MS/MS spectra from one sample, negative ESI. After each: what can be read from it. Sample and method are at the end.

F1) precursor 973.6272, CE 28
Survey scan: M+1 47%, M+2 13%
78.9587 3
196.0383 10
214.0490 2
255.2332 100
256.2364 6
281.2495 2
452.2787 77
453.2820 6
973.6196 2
Unknown. tR 5.4 min.

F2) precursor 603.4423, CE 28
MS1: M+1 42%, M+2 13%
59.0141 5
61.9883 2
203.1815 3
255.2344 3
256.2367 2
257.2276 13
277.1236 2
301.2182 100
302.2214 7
Ion formula C40H59O4-; adduct and structure open. tR 5.7 min.
Peak assignments: 59.0141 = C2H3O2-; 257.2276 = C19H29-; 301.2182 = C20H29O2-

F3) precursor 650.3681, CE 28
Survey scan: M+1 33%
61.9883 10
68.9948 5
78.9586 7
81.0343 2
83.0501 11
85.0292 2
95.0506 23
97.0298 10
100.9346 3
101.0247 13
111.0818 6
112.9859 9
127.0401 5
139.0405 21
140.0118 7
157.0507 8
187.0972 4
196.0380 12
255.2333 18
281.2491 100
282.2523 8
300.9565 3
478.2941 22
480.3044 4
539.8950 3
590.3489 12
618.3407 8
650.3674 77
Ion formula C31H57NO11P-; adduct and structure open. Class: Glycerophospholipids. tR 5.6 min.
Peak assignments: 78.9586 = O3P-; 83.0501 = C5H7O-; 95.0506 = C6H7O-; 97.0298 = C5H5O2-; 101.0247 = C4H5O3-; 111.0818 = C7H11O-; 127.0401 = C6H7O3-; 139.0405 = C7H7O3-; 140.0118 = C2H7NO4P-; 157.0507 = C7H9O4-; 187.0972 = C9H15O4-; 196.0380 = C5H11NO5P-; 255.2333 = C16H31O2-; 281.2491 = C18H33O2-; 478.2941 = C23H45NO7P-; 590.3489 = C29H53NO9P- (C2H4O2 lost); 618.3407 = C30H53NO10P- (CH4O lost); 650.3674 = C31H57NO11P- precursor

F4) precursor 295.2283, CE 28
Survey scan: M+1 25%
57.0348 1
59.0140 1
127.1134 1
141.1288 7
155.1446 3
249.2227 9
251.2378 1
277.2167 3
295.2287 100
[M-H]- of FA 18:2;O, C18H32O3; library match, given at the level the spectrum supports. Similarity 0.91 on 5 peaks. tR 5.4 min.
Peak assignments: 127.1134 = C8H15O-; 141.1288 = C9H17O-; 155.1446 = C10H19O-; 249.2227 = C17H29O- (CH2O2 lost); 277.2167 = C18H29O2- (H2O lost); 295.2287 = C18H31O3- precursor

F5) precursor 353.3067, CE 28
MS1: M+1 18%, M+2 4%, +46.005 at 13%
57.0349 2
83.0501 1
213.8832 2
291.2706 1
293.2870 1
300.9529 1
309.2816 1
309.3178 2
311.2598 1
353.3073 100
Ion formula C22H41O3-; adduct and structure open. tR 5.6 min.
Peak assignments: 57.0349 = C3H5O-; 83.0501 = C5H7O-; 291.2706 = C20H35O- (C2H6O2 lost); 309.2816 = C20H37O2- (C2H4O lost); 309.3178 = C21H41O- (CO2 lost); 311.2598 = C19H35O3- (C3H6 lost); 353.3073 = C22H41O3- precursor

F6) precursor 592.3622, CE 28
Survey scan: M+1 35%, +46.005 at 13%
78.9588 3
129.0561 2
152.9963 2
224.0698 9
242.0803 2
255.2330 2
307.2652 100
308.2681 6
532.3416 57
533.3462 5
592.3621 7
lysophosphatidylcholine; LPC 20:2; C28H54NO7P; [M+HCOO]-. tR 5.6 min.
Peak assignments: 224.0698 = C7H15NO5P-; 307.2652 = C20H35O2-; 532.3416 = C27H51NO7P- (C2H4O2 lost); 592.3621 = C29H55NO9P- precursor

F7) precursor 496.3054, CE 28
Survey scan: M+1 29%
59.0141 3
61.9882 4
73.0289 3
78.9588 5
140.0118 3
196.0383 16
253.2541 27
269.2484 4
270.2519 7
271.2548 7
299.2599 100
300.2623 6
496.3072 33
Ion formula C23H47NO8P-; adduct and structure open. Class: Glycerophospholipids. tR 5.7 min.
Peak assignments: 78.9588 = O3P-; 196.0383 = C5H11NO5P-; 253.2541 = C17H33O-; 299.2599 = C18H35O3-; 496.3072 = C23H47NO8P- precursor

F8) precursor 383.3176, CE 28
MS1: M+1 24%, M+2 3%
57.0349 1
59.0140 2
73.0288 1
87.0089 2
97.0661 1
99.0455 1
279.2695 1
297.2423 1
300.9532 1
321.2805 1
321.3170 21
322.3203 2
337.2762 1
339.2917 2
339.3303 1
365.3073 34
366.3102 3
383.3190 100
C23H43O4-; most likely C23H44O4 as [M-H]-. No structure assigned. Class: Fatty Acyls. tR 5.7 min.
Peak assignments: 57.0349 = C3H5O-; 59.0140 = C2H3O2-; 87.0089 = C3H3O3-; 321.3170 = C22H41O- (CH2O3 lost); 339.2917 = C21H39O3- (C2H4O lost); 365.3073 = C23H41O3- (H2O lost); 383.3190 = C23H43O4- precursor

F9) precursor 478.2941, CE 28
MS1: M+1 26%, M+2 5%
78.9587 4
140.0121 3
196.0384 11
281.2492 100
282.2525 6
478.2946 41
Lipid: LPE 18:1 (C23H46NO7P, [M-H]-). May be an in-source fragment of F3. tR 5.6 min.
Peak assignments: 196.0384 = C5H11NO5P-; 281.2492 = C18H33O2-; 478.2946 = C23H45NO7P- precursor

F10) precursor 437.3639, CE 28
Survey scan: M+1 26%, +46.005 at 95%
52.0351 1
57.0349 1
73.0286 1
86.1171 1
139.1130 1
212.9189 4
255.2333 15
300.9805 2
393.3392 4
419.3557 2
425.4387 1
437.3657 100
Ion formula C27H49O4-; adduct and structure open. tR 5.5 min.
Peak assignments: 57.0349 = C3H5O-; 139.1130 = C9H15O-; 255.2333 = C16H31O2-; 393.3392 = C25H45O3- (C2H4O lost); 437.3657 = C27H49O4- precursor

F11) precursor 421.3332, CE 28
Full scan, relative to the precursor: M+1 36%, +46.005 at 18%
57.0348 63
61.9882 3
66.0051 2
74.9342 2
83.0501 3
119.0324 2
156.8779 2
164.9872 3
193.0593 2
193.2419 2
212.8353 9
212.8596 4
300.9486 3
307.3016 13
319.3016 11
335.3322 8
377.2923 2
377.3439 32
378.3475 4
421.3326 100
C26H45O4-; most likely C26H46O4 as [M-H]-. No structure assigned. tR 5.6 min.
Peak assignments: 57.0348 = C3H5O-; 83.0501 = C5H7O-; 307.3016 = C21H39O-; 319.3016 = C22H39O-; 335.3322 = C23H43O- (C3H2O3 lost); 377.3439 = C25H45O2- (CO2 lost); 421.3326 = C26H45O4- precursor

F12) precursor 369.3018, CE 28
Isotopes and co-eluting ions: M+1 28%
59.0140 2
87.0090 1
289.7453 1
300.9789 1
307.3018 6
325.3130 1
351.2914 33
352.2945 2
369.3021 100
Ion formula C22H41O4-; adduct and structure open. tR 5.4 min.
Peak assignments: 59.0140 = C2H3O2-; 307.3018 = C21H39O- (CH2O3 lost); 351.2914 = C22H39O3- (H2O lost); 369.3021 = C22H41O4- precursor

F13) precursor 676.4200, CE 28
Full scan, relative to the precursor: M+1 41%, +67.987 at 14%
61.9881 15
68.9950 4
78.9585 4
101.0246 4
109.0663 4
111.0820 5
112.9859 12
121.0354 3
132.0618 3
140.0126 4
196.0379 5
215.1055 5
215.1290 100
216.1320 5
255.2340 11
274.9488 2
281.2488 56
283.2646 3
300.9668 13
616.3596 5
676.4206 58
Ion formula C34H63NO10P-; adduct and structure open. Class: Glycerophospholipids. tR 5.7 min.
Peak assignments: 101.0246 = C4H5O3-; 111.0820 = C7H11O-; 140.0126 = C2H7NO4P-; 196.0379 = C5H11NO5P-; 215.1055 = C7H20O5P-; 215.1290 = C11H19O4-; 255.2340 = C16H31O2-; 281.2488 = C18H33O2-; 676.4206 = C34H63NO10P- precursor

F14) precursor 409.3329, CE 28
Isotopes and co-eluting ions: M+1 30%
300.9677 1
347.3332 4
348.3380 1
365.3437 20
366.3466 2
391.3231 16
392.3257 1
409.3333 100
C25H45O4-; most likely C25H46O4 as [M-H]-. No structure assigned. tR 5.6 min.
Peak assignments: 347.3332 = C24H43O- (CH2O3 lost); 365.3437 = C24H45O2- (CO2 lost); 391.3231 = C25H43O3- (H2O lost); 409.3333 = C25H45O4- precursor

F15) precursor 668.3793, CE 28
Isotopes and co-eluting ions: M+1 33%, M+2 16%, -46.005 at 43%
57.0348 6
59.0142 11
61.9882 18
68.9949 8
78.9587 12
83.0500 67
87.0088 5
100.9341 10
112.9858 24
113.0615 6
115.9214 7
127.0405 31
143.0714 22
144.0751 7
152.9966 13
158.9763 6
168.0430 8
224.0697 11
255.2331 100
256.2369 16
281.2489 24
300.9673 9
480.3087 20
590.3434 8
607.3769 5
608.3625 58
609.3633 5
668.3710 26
Ion formula C31H59NO12P-; adduct and structure open. Class: Glycerophospholipids. tR 5.7 min.
Peak assignments: 57.0348 = C3H5O-; 59.0142 = C2H3O2-; 78.9587 = O3P-; 83.0500 = C5H7O-; 87.0088 = C3H3O3-; 113.0615 = C6H9O2-; 127.0405 = C6H7O3-; 143.0714 = C7H11O3-; 152.9966 = C3H6O5P-; 168.0430 = C4H11NO4P-; 224.0697 = C7H15NO5P-; 255.2331 = C16H31O2-; 281.2489 = C18H33O2-; 480.3087 = C23H47NO7P-

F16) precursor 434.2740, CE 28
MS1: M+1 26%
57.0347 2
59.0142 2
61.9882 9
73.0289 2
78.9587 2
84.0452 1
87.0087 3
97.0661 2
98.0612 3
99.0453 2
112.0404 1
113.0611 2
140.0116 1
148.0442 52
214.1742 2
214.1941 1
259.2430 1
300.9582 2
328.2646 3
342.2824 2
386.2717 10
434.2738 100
Ion formula C25H40NO3S-; adduct and structure open. tR 5.7 min.
Peak assignments: 57.0347 = C3H5O-; 87.0087 = C3H3O3-; 98.0612 = C5H8NO-; 148.0442 = C5H10NO2S-; 328.2646 = C22H34NO-; 386.2717 = C24H36NO3- (CH4S lost); 434.2738 = C25H40NO3S- precursor

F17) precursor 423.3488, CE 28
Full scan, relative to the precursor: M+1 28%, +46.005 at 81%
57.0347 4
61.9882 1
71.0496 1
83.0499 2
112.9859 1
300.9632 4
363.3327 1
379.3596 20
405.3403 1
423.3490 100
C26H47O4-; most likely C26H48O4 as [M-H]-. No structure assigned. Class: Fatty Acyls. tR 5.5 min.
Peak assignments: 57.0347 = C3H5O-; 71.0496 = C4H7O-; 83.0499 = C5H7O-; 379.3596 = C25H47O2- (CO2 lost); 423.3490 = C26H47O4- precursor

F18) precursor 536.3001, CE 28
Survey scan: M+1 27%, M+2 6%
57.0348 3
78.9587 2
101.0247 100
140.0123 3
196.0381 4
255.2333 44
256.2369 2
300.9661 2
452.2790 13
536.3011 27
Ion formula C25H47NO9P-; adduct and structure open. Class: Glycerophospholipids. tR 5.5 min.
Peak assignments: 101.0247 = C4H5O3-; 255.2333 = C16H31O2-; 452.2790 = C21H43NO7P- (C4H4O2 lost); 536.3011 = C25H47NO9P- precursor

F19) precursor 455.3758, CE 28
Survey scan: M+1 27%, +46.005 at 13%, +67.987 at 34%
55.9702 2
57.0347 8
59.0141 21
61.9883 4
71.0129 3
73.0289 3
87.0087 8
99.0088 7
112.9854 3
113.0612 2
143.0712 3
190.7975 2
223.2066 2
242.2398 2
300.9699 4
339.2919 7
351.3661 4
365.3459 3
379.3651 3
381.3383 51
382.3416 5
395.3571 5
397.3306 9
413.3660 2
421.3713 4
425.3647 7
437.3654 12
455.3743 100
Ion formula C27H51O5-; adduct and structure open. tR 5.7 min.
Peak assignments: 57.0347 = C3H5O-; 59.0141 = C2H3O2-; 73.0289 = C3H5O2-; 87.0087 = C3H3O3-; 99.0088 = C4H3O3-; 113.0612 = C6H9O2-; 143.0712 = C7H11O3-; 223.2066 = C15H27O-; 339.2919 = C21H39O3-; 381.3383 = C24H45O3- (C3H6O2 lost); 413.3660 = C25H49O4- (C2H2O lost); 425.3647 = C26H49O4- (CH2O lost); 437.3654 = C27H49O4- (H2O lost); 455.3743 = C27H51O5- precursor

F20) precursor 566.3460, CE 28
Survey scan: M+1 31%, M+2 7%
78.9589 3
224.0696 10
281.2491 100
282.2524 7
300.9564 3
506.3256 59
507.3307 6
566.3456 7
lysophosphatidylcholine; LPC 18:1; C26H52NO7P; [M+HCOO]-. tR 5.4 min.
Peak assignments: 224.0696 = C7H15NO5P-; 281.2491 = C18H33O2-; 506.3256 = C25H49NO7P- (C2H4O2 lost); 566.3456 = C27H53NO9P- precursor

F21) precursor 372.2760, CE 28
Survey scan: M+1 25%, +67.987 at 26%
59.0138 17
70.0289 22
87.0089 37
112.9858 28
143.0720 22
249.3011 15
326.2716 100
Ion formula C20H38NO5-; adduct and structure open. tR 5.6 min.
Peak assignments: 59.0138 = C2H3O2-; 87.0089 = C3H3O3-; 143.0720 = C7H11O3-; 326.2716 = C19H36NO3- (CH2O2 lost)

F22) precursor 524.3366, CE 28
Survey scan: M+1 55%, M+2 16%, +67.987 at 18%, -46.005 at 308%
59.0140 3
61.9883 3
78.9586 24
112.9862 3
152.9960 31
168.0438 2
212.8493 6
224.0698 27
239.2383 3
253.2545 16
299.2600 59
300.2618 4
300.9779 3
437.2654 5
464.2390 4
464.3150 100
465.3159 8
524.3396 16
Ion formula C25H51NO8P-; adduct and structure open. Class: Glycerophospholipids. tR 5.6 min.
Peak assignments: 78.9586 = O3P-; 152.9960 = C3H6O5P-; 224.0698 = C7H15NO5P-; 253.2545 = C17H33O-; 299.2600 = C18H35O3-; 464.3150 = C23H47NO6P- (C2H4O2 lost); 524.3396 = C25H51NO8P- precursor

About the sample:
Organism: Mus musculus
MS platform: Thermo Q Exactive HF hybrid Orbitrap
Preparation in this study: Liver homogenised in PBS, SPLASH internal standards, Bligh-Dyer extraction, resuspended in methanol:chloroform 9:1; Vanquish UHPLC with Q Exactive HF, data-dependent acquisition, positive and negative ESI.
Medium: standard chow diet
Material: liver
Dataset: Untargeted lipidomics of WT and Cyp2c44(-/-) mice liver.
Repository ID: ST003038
